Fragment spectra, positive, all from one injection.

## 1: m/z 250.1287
+++ [> 25 %]	84.0448 [C4H6NO+] 98.0606 [C5H8NO+] 126.0554 [C6H8NO2+] 138.0551 [C7H8NO2+] 144.0652 [C6H10NO3+]
++ [5–25 %]	60.0452 [C2H6NO+] 69.0342 [C4H5O+] 72.0448 [C3H6NO+] 83.0495 [C5H7O+] 85.0289 [C4H5O2+] 86.0606 [C4H8NO+] 90.0553 [C3H8NO2+] 95.0497 [C6H7O+] 96.0448 [C5H6NO+] 97.0288 [C5H5O2+] 99.0448 [C5H7O2+] 104.8818 110.0603 [C6H8NO+] 111.0442 [C6H7O2+] 114.0557 [C5H8NO2+] 122.9335 128.0706 [C6H10NO2+] 129.0542 [C6H9O3+] 140.0708 [C7H10NO2+] 141.0551 [C7H9O3+] 142.0865 [C7H12NO2+] 158.0819 [C7H12NO3+] 168.0659 [C8H10NO3+] 171.1176 176.1082 186.0763 [C8H12NO4+] 204.1016 206.1177 218.1030 [C9H16NO5+] 224.8450 232.1331
Result: C10H20NO6+; most likely C10H19NO6 as [M+H]+. No structure assigned. (p = 0.93). RT 0.9 min.

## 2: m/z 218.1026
+++ [> 25 %]	84.0449 [C4H6NO+] 96.0448 [C5H6NO+] 98.0604 [C5H8NO+] 126.0551 [C6H8NO2+] 138.0550 [C7H8NO2+] 140.0708 [C7H10NO2+] 144.0654 [C6H10NO3+] 166.9455 194.9416 212.9511
++ [5–25 %]	60.0449 [C2H6NO+] 69.0339 [C4H5O+] 72.0449 [C3H6NO+] 75.0449 [C3H7O2+] 81.0336 [C5H5O+] 83.0496 [C5H7O+] 85.0291 [C4H5O2+] 86.0605 [C4H8NO+] 97.0284 [C5H5O2+] 109.0283 [C6H5O2+] 110.0602 [C6H8NO+] 111.0443 [C6H7O2+] 112.0760 [C6H10NO+] 114.0550 [C5H8NO2+] 128.0705 [C6H10NO2+] 128.1070 [C7H14NO+] 129.0548 [C6H9O3+] 141.0541 [C7H9O3+] 144.9580 158.0804 162.9683 168.0657 [C8H10NO3+] 182.0809 [C9H12NO3+] 184.9561 200.0917 [C9H14NO4+] 202.9655
Result: Composition C9H16NO5+; not identified further. (p = 0.97). RT 0.9 min.

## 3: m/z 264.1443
+++ [> 25 %]	58.0659 [C3H8N+] 83.0497 [C5H7O+] 85.0288 [C4H5O2+] 86.0605 [C4H8NO+] 104.0710 [C4H10NO2+] 111.0444 [C6H7O2+] 128.0709 [C6H10NO2+] 129.0547 [C6H9O3+] 232.1178 [C10H18NO5+]
++ [5–25 %]	55.0550 [C4H7+] 56.0502 [C3H6N+] 57.0343 [C3H5O+] 60.0450 [C2H6NO+] 69.0343 [C4H5O+] 72.0451 [C3H6NO+] 74.0605 [C3H8NO+] 84.0450 [C4H6NO+] 87.0445 [C4H7O2+] 97.0291 [C5H5O2+] 102.0548 [C4H8NO2+] 110.0604 [C6H8NO+] 126.0554 [C6H8NO2+] 146.0815 [C6H12NO3+] 154.0502 204.1027 214.1071 [C10H16NO4+] 221.8017 246.1141
Result: Composition C11H22NO6+; not identified further. (p = 0.97). RT 0.9 min.

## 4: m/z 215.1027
+++ [> 25 %]	97.0288 [C5H5O2+] 114.0552 [C5H8NO2+] 126.0551 [C6H8NO2+] 156.0655 [C7H10NO3+]
++ [5–25 %]	60.0450 [C2H6NO+] 69.0341 [C4H5O+] 70.0657 [C4H8N+] 74.0969 [C4H12N+] 84.0448 [C4H6NO+] 84.0812 [C5H10N+] 86.0602 [C4H8NO+] 96.0446 [C5H6NO+] 98.0601 [C5H8NO+] 123.0803 [C8H11O+] 136.9530 138.0551 [C7H8NO2+] 155.0823 [C7H11N2O2+] 198.1127 205.0000
+ [≤ 5 %]	68.0499 [C4H6N+] 72.0812 [C4H10N+] 72.9373 74.9534 83.0857 86.0971 [C5H12N+] 90.9482 110.0600 113.9636 118.9429 128.0704 130.0861 [C6H12NO2+] 186.9895 190.9849 197.0939 200.9690 206.9787
Result: Composition C9H15N2O4+; not identified further. (p = 0.99). RT 0.9 min.

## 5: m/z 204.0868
+++ [> 25 %]	84.0449 [C4H6NO+] 126.0551 [C6H8NO2+] 138.0549 [C7H8NO2+] 144.0655 [C6H10NO3+]
++ [5–25 %]	60.0451 [C2H6NO+] 69.0341 [C4H5O+] 83.0497 [C5H7O+] 86.0607 [C4H8NO+] 96.0446 [C5H6NO+] 97.0288 [C5H5O2+] 98.0601 [C5H8NO+] 110.0604 [C6H8NO+] 111.0441 [C6H7O2+] 127.0391 [C6H7O3+] 128.0710 [C6H10NO2+] 158.1178 168.0654 [C8H10NO3+] 173.0057 186.0766 [C8H12NO4+] 204.0843
+ [≤ 5 %]	56.0501 [C3H6N+] 61.0290 70.0657 72.0451 [C3H6NO+] 72.0815 76.0398 [C2H6NO2+] 81.0338 [C5H5O+] 87.0444 [C4H7O2+] 97.0653 99.0446 [C5H7O2+] 105.9351 109.0288 [C6H5O2+] 116.0708 [C5H10NO2+] 127.0757 142.0499 [C6H8NO3+] 162.0761
Result: Composition C8H14NO5+; not identified further. (p = 1.00). RT 1.0 min.

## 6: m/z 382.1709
+++ [> 25 %]	126.0550 [C6H8NO2+] 138.0550 [C7H8NO2+] 144.0656 [C6H10NO3+] 168.0655 [C8H10NO3+] 186.0761 [C8H12NO4+] 204.0865 [C8H14NO5+]
++ [5–25 %]	60.0451 [C2H6NO+] 74.0972 [C4H12N+] 84.0451 [C4H6NO+] 96.0448 [C5H6NO+] 97.0290 [C5H5O2+] 98.0603 [C5H8NO+] 110.0600 [C6H8NO+]
+ [≤ 5 %]	82.0661 83.0496 85.0288 100.0762 108.0446 109.0289 111.0442 122.0604 124.0765 127.0392 129.0549 140.0711 160.0735 182.0814 190.1079 192.0652 228.0868 236.9712 303.3152 303.3522 322.8151
Result: C15H28NO10+; most likely C15H27NO10 as [M+H]+. No structure assigned. (p = 0.98). RT 1.0 min.

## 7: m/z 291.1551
+++ [> 25 %]	102.0552 [C4H8NO2+] 137.0713 [C7H9N2O+] 169.0974 [C8H13N2O2+] 179.0817 [C9H11N2O2+] 181.0970 [C9H13N2O2+] 193.0972 [C10H13N2O2+] 249.1446 [C10H21N2O5+]
++ [5–25 %]	56.9847 74.0968 [C4H12N+] 80.0800 84.0449 [C4H6NO+] 86.0607 [C4H8NO+] 88.0763 [C4H10NO+] 99.0440 [C5H7O2+] 110.0603 [C6H8NO+] 111.0442 [C6H7O2+] 114.0557 [C5H8NO2+] 126.0551 [C6H8NO2+] 136.0751 [C8H10NO+] 138.0549 [C7H8NO2+] 146.0823 [C6H12NO3+] 151.0863 [C8H11N2O+] 162.0760 [C6H12NO4+] 182.0817 [C9H12NO3+] 211.1090 [C10H15N2O3+] 221.9826 274.1095
Result: C12H23N2O6+; most likely C12H22N2O6 as [M+H]+. No structure assigned. (p = 0.91). RT 1.0 min.

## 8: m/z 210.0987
+++ [> 25 %]	195.0752 [C7H9N5O2+•] 210.0979 [C8H12N5O2+ precursor]
++ [5–25 %]	126.0664 [C5H8N3O+]
+ [≤ 5 %]	57.0453 [C2H5N2+] 80.9459 116.9666 130.9818 136.0747 148.9763 150.0546 150.0913 151.0754 [C7H9N3O+•] 154.0601 187.0089 192.1008 192.1377
Result: C8H12N5O2+; most likely C8H11N5O2 as [M+H]+. No structure assigned. (p = 0.93). RT 1.0 min.
Possible structures for C8H11N5O2 [M+H]+ (probability): 8-hydroxy-6-imino-1,3,9-trimethylpurin-2-one, Cn1c(=N)c2nc(O)n(C)c2n(C)c1=O: 0.08; 2-amino-6-methoxy-7,9-dimethylpurin-8-one, COc1nc(N)nc2c1n(C)c(=O)n2C: 0.06; 8-Aminocaffeine, Cn1c(=O)c2c(nc(N)n2C)n(C)c1=O: 0.04; Cn1c(=O)c2c(nc(O)n2C)n(C)c1=N (in silico): 0.03; something else: 0.79

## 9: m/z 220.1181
+++ [> 25 %]	111.0443 [C6H7O2+] 128.0708 [C6H10NO2+] 170.0813 [C8H12NO3+]
++ [5–25 %]	60.0449 [C2H6NO+] 82.0655 [C5H8N+] 83.0496 [C5H7O+] 84.0448 [C4H6NO+] 86.0603 [C4H8NO+] 98.0598 [C5H8NO+] 100.0758 [C5H10NO+] 110.0600 [C6H8NO+] 114.0550 [C5H8NO2+] 126.0550 [C6H8NO2+] 146.0802 152.0702 [C8H10NO2+] 174.0914 188.0916 [C8H14NO4+] 196.9394 202.1219
+ [≤ 5 %]	66.8869 69.9320 72.0447 [C3H6NO+] 74.0612 [C3H8NO+] 115.9686 160.0770 160.1118 164.0717 174.2257
Result: C9H18NO5+; most likely C9H17NO5 as [M+H]+. No structure assigned. (p = 0.96). RT 1.1 min.

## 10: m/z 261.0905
+++ [> 25 %]	172.0427 [C7H10NO2S+]
++ [5–25 %]	69.0706 [C5H9+] 101.0424 [C5H9S+] 110.0603 [C6H8NO+] 125.0713 [C6H9N2O+] 151.0866 [C8H11N2O+] 152.0709 [C8H10NO2+] 169.0976 [C8H13N2O2+] 211.1081 [C10H15N2O3+] 261.0908 [C10H17N2O4S+ precursor]
+ [≤ 5 %]	60.0041 72.0813 79.9079 84.0455 84.0817 109.0767 111.0441 112.0769 126.0556 127.0216 127.0863 140.0708 [C7H10NO2+] 143.0876 161.0296 166.9467 170.0812 186.8133 194.9409 198.0589 212.9524 215.0857 243.1115 244.0637 [C10H14NO4S+]
Result: Composition C10H17N2O4S+; not identified further. (p = 0.91). RT 1.1 min.

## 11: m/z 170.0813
+++ [> 25 %]	83.0497 [C5H7O+] 110.0604 [C6H8NO+] 111.0443 [C6H7O2+] 128.0707 [C6H10NO2+]
++ [5–25 %]	60.0453 82.0657 [C5H8N+] 84.0450 86.0606 92.0500 [C6H6N+] 93.0576 98.0605 [C5H8NO+] 100.0761 [C5H10NO+] 128.9508 146.9619 152.0703 [C8H10NO2+] 170.0812 [C8H12NO3+ precursor]
+ [≤ 5 %]	55.0549 56.0501 57.0341 67.0547 [C5H7+] 68.0500 69.0340 70.9586 72.0447 84.0811 96.0450 96.0810 110.0964 118.9629 124.0755 126.0550 138.0912 140.0706 141.9792 146.9733 152.1433
Result: Level 3: related to the [M+H]+ ion of 2-Acetamidophenol, CC(=O)Nc1ccccc1O, with +H2O (+18.0106 Da). That gives C8H12NO3+. Treat the relationship as a lead only. Possibly an in-source product of scan 9. RT 1.2 min.

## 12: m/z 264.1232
+++ [> 25 %]	84.0449 [C4H6NO+] 126.0552 [C6H8NO2+] 264.1241 [C14H18NO4+ precursor]
++ [5–25 %]	85.0289 [C4H5O2+] 86.0603 [C4H8NO+] 110.0604 [C6H8NO+] 111.0441 [C6H7O2+] 128.0712 [C6H10NO2+] 144.0660 [C6H10NO3+] 146.0816 [C6H12NO3+] 154.0500 [C7H8NO3+] 214.1082 [C10H16NO4+] 218.1179 [C13H16NO2+] 246.1134 [C14H16NO3+]
+ [≤ 5 %]	58.0658 [C3H8N+] 70.0660 [C4H8N+] 83.0496 [C5H7O+] 96.9009 125.0600 [C7H9O2+] 129.0544 [C6H9O3+] 140.0709 [C7H10NO2+] 232.1173 246.1516
Result: Composition C14H18NO4+; not identified further. (p = 0.99). RT 1.2 min.

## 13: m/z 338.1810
+++ [> 25 %]	74.0970 [C4H12N+] 130.0862 [C6H12NO2+] 146.0811 [C6H12NO3+]
++ [5–25 %]	57.0704 [C4H9+] 64.9243 70.0290 [C3H4NO+] 74.0605 [C3H8NO+] 82.0655 [C5H8N+] 84.0446 [C4H6NO+] 85.0287 [C4H5O2+] 87.0446 [C4H7O2+] 94.0655 [C6H8N+] 98.0603 [C5H8NO+] 100.0758 [C5H10NO+] 160.0972 [C7H14NO3+] 303.3197 306.1534
Result: Composition C14H28NO8+; not identified further. (p = 0.94). RT 1.2 min.

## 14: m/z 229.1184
+++ [> 25 %]	70.0658 [C4H8N+] 82.0656 [C5H8N+] 83.0497 [C5H7O+] 84.0450 [C4H6NO+] 86.0970 [C5H12N+] 109.0762 [C6H9N2+] 110.0603 [C6H8NO+] 111.0444 [C6H7O2+] 116.0711 [C5H10NO2+] 127.0869 [C6H11N2O+] 128.0711 [C6H10NO2+] 151.0866 [C8H11N2O+] 152.0709 [C8H10NO2+] 169.0973 [C8H13N2O2+] 170.0819 [C8H12NO3+]
++ [5–25 %]	60.0450 [C2H6NO+] 72.0812 [C4H10N+] 86.0606 [C4H8NO+] 98.0603 [C5H8NO+] 125.0711 [C6H9N2O+] 126.0550 [C6H8NO2+] 140.0694 141.0542 [C7H9O3+] 155.0826 [C7H11N2O2+] 170.0266 186.9530 211.1075 [C10H15N2O3+] 218.7806
Result: Composition C10H17N2O4+; not identified further. (p = 1.00). RT 1.2 min.
Possible structures for C10H18N2O5 [M+H-H2O]+ (probability): CC(=O)NC1C(O)OC(C)C(O)C1NC(C)=O: 0.05; 2,4-diacetamido-2,4,6-trideoxy-altrose, CC(=O)NC1C(C)OC(O)C(NC(C)=O)C1O: 0.05; something else: 0.90

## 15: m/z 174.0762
+++ [> 25 %]	72.0450 [C3H6NO+] 100.0398 [C4H6NO2+] 117.0549 [C5H9O3+] 132.0655 [C5H10NO3+]
++ [5–25 %]	57.0342 [C3H5O+] 58.0294 [C2H4NO+] 72.0813 [C4H10N+] 85.0288 [C4H5O2+] 86.0604 [C4H8NO+] 88.0761 [C4H10NO+] 96.0447 [C5H6NO+] 100.0763 [C5H10NO+] 114.0553 [C5H8NO2+] 114.0916 115.0393 [C5H7O3+] 118.0650 128.0709 [C6H10NO2+] 132.0806 142.0498 [C6H8NO3+] 145.0890 156.0654 [C7H10NO3+] 159.1044 174.0751 [C7H12NO4+ precursor]
+ [≤ 5 %]	56.0501 58.0657 60.0816 [C3H10N+] 68.0501 70.0656 [C4H8N+] 82.0292 84.0450 87.0445 [C4H7O2+] 89.0239 99.0440 115.0757 118.0504 146.0601
Result: Composition C7H12NO4+; not identified further. (p = 1.00). RT 1.2 min.

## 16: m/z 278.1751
+++ [> 25 %]	278.1750 [C16H24NO3+ precursor]
++ [5–25 %]	83.0496 [C5H7O+] 85.0288 [C4H5O2+] 111.0443 [C6H7O2+] 118.0862 [C5H12NO2+] 128.0706 [C6H10NO2+] 129.0545 [C6H9O3+] 163.0868
+ [≤ 5 %]	55.0550 [C4H7+] 72.0449 [C3H6NO+] 99.0447 [C5H7O2+] 102.0925 [C5H12NO+] 110.0603 [C6H8NO+] 146.0815 [C6H12NO3+] 172.1126 [C12H14N+] 175.0853 216.1398 [C14H18NO+] 218.1174 [C13H16NO2+] 220.1815 220.2039 232.0616 234.1088 246.1336 260.1293 260.1642 [C16H22NO2+]
Result: Composition C16H24NO3+; not identified further. (p = 0.99). RT 1.2 min.

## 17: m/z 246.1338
+++ [> 25 %]	72.0449 [C3H6NO+] 83.0497 [C5H7O+] 85.0287 [C4H5O2+] 111.0443 [C6H7O2+] 118.0862 [C5H12NO2+] 128.0707 [C6H10NO2+] 129.0546 [C6H9O3+] 146.0815 [C6H12NO3+]
++ [5–25 %]	55.0548 [C4H7+] 57.0342 [C3H5O+] 57.0703 [C4H9+] 60.0450 [C2H6NO+] 73.0654 [C4H9O+] 84.0450 [C4H6NO+] 86.0605 [C4H8NO+] 95.0609 98.0238 [C4H4NO2+] 100.0763 [C5H10NO+] 101.0600 [C5H9O2+] 110.0602 [C6H8NO+] 124.0215 125.0600 [C7H9O2+] 126.0551 [C6H8NO2+] 138.1027 145.0502 [C6H9O4+] 151.9852 200.0484 218.0796 228.0659
Result: Composition C11H20NO5+; not identified further. (p = 0.97). RT 1.2 min.

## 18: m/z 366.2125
+++ [> 25 %]	74.0607 [C3H8NO+] 100.0761 [C5H10NO+] 174.1125 [C8H16NO3+]
++ [5–25 %]	58.0658 [C3H8N+] 70.0657 [C4H8N+] 72.0812 [C4H10N+] 74.0969 [C4H12N+] 83.0497 [C5H7O+] 84.0446 [C4H6NO+] 84.0812 [C5H10N+] 85.0289 [C4H5O2+] 85.0651 [C5H9O+] 99.0447 [C5H7O2+] 101.0600 [C5H9O2+] 111.0441 [C6H7O2+] 112.0759 [C6H10NO+] 116.0704 [C5H10NO2+] 126.0549 [C6H8NO2+] 138.0908 [C8H12NO+] 170.0812 [C8H12NO3+] 348.1135
+ [≤ 5 %]	61.0621 75.0884 86.0603 [C4H8NO+] 88.0760 [C4H10NO+] 114.1072 139.9494 320.1175
Result: C16H32NO8+; most likely C16H31NO8 as [M+H]+. No structure assigned. Class: Organooxygen compounds. (p = 0.96). RT 1.3 min.

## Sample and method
Source given for the study: environmental samples
MS platform: Q Exactive HF
Preparation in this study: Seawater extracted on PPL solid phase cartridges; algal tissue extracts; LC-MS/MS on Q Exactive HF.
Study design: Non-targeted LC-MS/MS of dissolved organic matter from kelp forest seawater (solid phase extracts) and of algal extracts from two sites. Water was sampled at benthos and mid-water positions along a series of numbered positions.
Setting: kelp forest site 1
Material: seawater dissolved organic matter
Extract: PPL solid phase extraction
Water position: Benthos
Data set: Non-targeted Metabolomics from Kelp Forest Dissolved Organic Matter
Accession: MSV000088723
